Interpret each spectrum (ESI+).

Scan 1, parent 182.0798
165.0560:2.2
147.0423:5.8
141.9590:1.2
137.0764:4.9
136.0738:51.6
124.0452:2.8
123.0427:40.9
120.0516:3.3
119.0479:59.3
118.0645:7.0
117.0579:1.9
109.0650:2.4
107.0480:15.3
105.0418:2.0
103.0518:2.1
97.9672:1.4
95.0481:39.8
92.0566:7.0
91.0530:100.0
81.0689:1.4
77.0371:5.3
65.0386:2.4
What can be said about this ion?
[M+H]+, C9H11NO3, NC(Cc1ccc(O)cc1)C(=O)O, Tyrosine [level 2]. RT = 0.3 min.
Annotated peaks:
  165.0560 C9H9O3+ (loss of NH3)
  123.0427 C7H7O2+ (loss of C2H5NO)
  119.0479 C8H7O+ (loss of CH5NO2)
  118.0645 C8H8N+ (loss of CH2O2 + H2O)
  109.0650 C7H9O+ (*Cc1ccc(O)cc1)
  107.0480 C7H7O+ hydroxybenzyl
  95.0481 C6H7O+ (*c1ccc(O)cc1)
  91.0530 C7H7+ benzyl/tropylium
  81.0689 C6H9+
  77.0371 C6H5+ phenyl
  65.0386 C5H5+

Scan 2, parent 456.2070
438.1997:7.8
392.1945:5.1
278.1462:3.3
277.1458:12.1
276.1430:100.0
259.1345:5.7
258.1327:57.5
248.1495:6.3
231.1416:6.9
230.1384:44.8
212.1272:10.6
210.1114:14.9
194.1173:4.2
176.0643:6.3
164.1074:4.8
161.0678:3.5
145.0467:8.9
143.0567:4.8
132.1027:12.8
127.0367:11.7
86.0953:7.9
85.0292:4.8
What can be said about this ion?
Likely formula C18H33NO12 ([M+H]+, ion C18H34NO12+). (p = 0.98). RT = 0.4 min.
Chance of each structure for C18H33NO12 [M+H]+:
  CC(C)CC(NCC1(O)OCC(O)C(OC2OC(CO)C(O)C(O)C2O)C1O)C(=O)O 0.23
  CC(C)CC(NCC1(O)OC(CO)C(OC2OC(CO)C(O)C(O)C2O)C1O)C(=O)O 0.13
  none of these 0.64
Annotated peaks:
  438.1997 C18H32NO11+ (loss of H2O)
  392.1945 C17H30NO9+ (loss of CH2O2 + H2O)
  276.1430 C12H22NO6+
  258.1327 C12H20NO5+
  248.1495 C11H22NO5+
  230.1384 C11H20NO4+
  212.1272 C11H18NO3+
  210.1114 C11H16NO3+
  194.1173 C11H16NO2+
  164.1074 C10H14NO+
  132.1027 C6H14NO2+
  86.0953 C5H12N+
  85.0292 C4H5O2+

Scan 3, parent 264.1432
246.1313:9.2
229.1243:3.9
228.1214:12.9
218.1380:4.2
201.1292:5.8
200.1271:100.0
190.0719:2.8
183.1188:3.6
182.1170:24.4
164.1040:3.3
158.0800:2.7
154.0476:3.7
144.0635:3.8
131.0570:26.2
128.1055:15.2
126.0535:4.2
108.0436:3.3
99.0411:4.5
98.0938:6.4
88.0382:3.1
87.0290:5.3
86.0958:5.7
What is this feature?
Likely formula C11H21NO6 ([M+H]+, ion C11H22NO6+). Class: Carboxylic acids and derivatives. (p = 0.99). RT = 0.4 min.
Chance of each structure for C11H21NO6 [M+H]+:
  CC(C)CC(NCC(=O)C(O)C(O)CO)C(=O)O 0.19
  CC(C)CC(NCC1(O)OCC(O)C1O)C(=O)O (in silico) 0.16
  none of these 0.65
Annotated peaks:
  246.1313 C11H20NO5+ (loss of H2O)
  228.1214 C11H18NO4+ (loss of 2 H2O)
  218.1380 C10H20NO4+ (loss of CH2O2)
  200.1271 C10H18NO3+ (loss of CH2O2 + H2O)
  182.1170 C10H16NO2+ (loss of CH6O4)
  128.1055 C7H14NO+
  126.0535 C6H8NO2+
  86.0958 C5H12N+

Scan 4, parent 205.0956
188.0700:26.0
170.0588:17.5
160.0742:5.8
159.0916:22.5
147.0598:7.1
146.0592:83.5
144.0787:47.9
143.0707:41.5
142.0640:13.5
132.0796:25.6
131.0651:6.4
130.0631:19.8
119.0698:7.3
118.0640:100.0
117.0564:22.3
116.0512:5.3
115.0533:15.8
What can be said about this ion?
Tryptophan, C11H12N2O2, [M+H]+, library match (level 2). SMILES NC(Cc1c[nH]c2ccccc12)C(=O)O. Compound class: Organoheterocyclic compounds > Indoles and derivatives. RT = 0.9 min.
Annotated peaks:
  188.0700 C11H10NO2+ (loss of NH3)
  170.0588 C11H8NO+ (loss of H2O + NH3)
  159.0916 C10H11N2+ tryptophan immonium
  146.0592 C9H8NO+ (loss of C2H5NO)
  142.0640 C10H8N+ (loss of CH5NO2)
  132.0796 C9H10N+ (*Cc1c[nH]c2ccccc12)
  118.0640 C8H8N+ (*c1c[nH]c2ccccc12)
  115.0533 C9H7+ (loss of C2H6N2O2)

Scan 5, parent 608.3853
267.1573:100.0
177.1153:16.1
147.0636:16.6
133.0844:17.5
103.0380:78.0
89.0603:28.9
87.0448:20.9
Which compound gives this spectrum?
Best structure, with high confidence: HO-PEG13-OH, OCCOCCOCCOCCOCCOCCOCCOCCOCCOCCOCCOCCOCCO (C26H54O14, [M+NH4]+). (p = 0.99). RT = 3.4 min.
Chance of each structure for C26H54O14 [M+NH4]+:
  HO-PEG13-OH, OCCOCCOCCOCCOCCOCCOCCOCCOCCOCCOCCOCCOCCO 0.99
  none of these 0.01
Annotated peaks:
  267.1573 C15H23O4+
  147.0636 C6H11O4+
  133.0844 C6H13O3+ (*CCOCCOCCO)
  103.0380 C4H7O3+
  89.0603 C4H9O2+ (*CCOCCO)
  87.0448 C4H7O2+

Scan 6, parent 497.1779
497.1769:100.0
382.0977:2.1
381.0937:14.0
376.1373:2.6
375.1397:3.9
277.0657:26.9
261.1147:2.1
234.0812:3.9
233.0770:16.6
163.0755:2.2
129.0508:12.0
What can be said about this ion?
Likely formula C25H30O9 ([M+Na]+, ion C25H30NaO9+). Class: Benzene and substituted derivatives. (p = 0.90). RT = 5.7 min.
Annotated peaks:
  497.1769 C25H30NaO9+ (precursor)
  381.0937 C19H18NaO7+
  375.1397 C18H24NaO7+
  277.0657 C12H14NaO6+
  261.1147 C15H17O4+
  233.0770 C11H14NaO4+
  163.0755 C10H11O2+
  129.0508 C4H10NaO3+

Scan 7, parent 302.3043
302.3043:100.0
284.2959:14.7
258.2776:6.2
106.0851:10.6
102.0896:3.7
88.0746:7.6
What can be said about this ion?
The ion is C18H40NO2+. (p = 1.00). RT = 5.9 min.
Annotated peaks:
  302.3043 C18H40NO2+ (precursor)
  284.2959 C18H38NO+ (loss of H2O)
  258.2776 C16H36NO+ (loss of C2H4O)

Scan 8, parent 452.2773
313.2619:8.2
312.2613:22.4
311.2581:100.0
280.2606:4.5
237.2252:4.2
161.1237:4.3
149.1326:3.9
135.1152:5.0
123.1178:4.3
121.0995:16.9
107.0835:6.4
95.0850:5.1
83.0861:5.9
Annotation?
Lipid: LPE 16:1 (C21H42NO7P, [M+H]+). RT = 5.9 min.
Annotated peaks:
  311.2581 C19H35O3+
  280.2606 C18H34NO+
  135.1152 C10H15+
  123.1178 C9H15+
  121.0995 C9H13+
  95.0850 C7H11+
  83.0861 C6H11+

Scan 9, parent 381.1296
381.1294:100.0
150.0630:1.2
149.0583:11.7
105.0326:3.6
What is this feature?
Best structure, with high confidence: Triethylene glycol dibenzoate, O=C(OCCOCCOCCOC(=O)c1ccccc1)c1ccccc1 (C20H22O6, [M+Na]+). Class: Benzene and substituted derivatives. (p = 0.91). RT = 6.1 min.
Chance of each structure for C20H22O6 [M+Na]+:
  Triethylene glycol dibenzoate, O=C(OCCOCCOCCOC(=O)c1ccccc1)c1ccccc1 0.91
  none of these 0.09

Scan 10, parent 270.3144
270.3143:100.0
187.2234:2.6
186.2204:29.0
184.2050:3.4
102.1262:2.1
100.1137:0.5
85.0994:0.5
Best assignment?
The ion is C18H40N+. (p = 1.00). RT = 6.1 min.
Annotated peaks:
  270.3143 C18H40N+ (precursor)
  186.2204 C12H28N+ (loss of C6H12)
  184.2050 C12H26N+ (loss of C6H14)
  102.1262 C6H16N+

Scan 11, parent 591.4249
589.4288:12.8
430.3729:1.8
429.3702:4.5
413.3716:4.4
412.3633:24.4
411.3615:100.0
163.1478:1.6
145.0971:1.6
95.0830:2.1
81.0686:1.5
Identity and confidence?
Likely formula C35H58O7 ([M+H]+, ion C35H59O7+). (p = 0.95). RT = 8.0 min.
Chance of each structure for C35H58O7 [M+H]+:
  CCC(CCC(C)C1CCC2C3C(=O)C=C4CC(OC5OC(CO)C(O)C(O)C5O)CCC4(C)C3CCC12C)C(C)C 0.47
  none of these 0.53
Annotated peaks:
  429.3702 C29H49O2+
  411.3615 C29H47O+

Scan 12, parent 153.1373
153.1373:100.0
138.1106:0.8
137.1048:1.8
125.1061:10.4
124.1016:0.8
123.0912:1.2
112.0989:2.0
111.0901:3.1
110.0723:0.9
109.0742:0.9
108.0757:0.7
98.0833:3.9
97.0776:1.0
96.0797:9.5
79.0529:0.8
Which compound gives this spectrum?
The ion is C9H17N2+. Class: Azepanes. (p = 1.00). RT = 12.1 min.
Annotated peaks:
  153.1373 C9H17N2+ (precursor)
  125.1061 C7H13N2+ (loss of C2H4)
  123.0912 C7H11N2+ (loss of C2H6)
  111.0901 C6H11N2+ (loss of C3H6)
  97.0776 C5H9N2+ (loss of C4H8)
  96.0797 C6H10N+ (loss of C3H7N)
  79.0529 C6H7+ (loss of C3H10N2)

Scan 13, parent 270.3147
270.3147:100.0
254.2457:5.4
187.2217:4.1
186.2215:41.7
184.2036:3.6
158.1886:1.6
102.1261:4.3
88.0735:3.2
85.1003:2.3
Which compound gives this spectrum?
The ion is C18H40N+. Class: Organonitrogen compounds. (p = 1.00). RT = 12.2 min.
Annotated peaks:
  270.3147 C18H40N+ (precursor)
  186.2215 C12H28N+ (loss of C6H12)
  102.1261 C6H16N+
  85.1003 C6H13+

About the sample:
Organism: Homo sapiens
Mass spectrometer: maXis
Study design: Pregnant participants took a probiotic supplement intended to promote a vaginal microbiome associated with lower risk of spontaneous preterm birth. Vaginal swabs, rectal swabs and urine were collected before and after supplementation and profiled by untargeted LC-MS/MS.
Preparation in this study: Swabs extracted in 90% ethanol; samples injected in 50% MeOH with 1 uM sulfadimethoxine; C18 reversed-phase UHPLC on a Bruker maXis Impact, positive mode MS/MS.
Treatment: after probiotic supplement
Clinical group: pregnant
Material: vaginal swab
Method: C18 RP-UHPLC, positive, Bruker maXis Impact
Project: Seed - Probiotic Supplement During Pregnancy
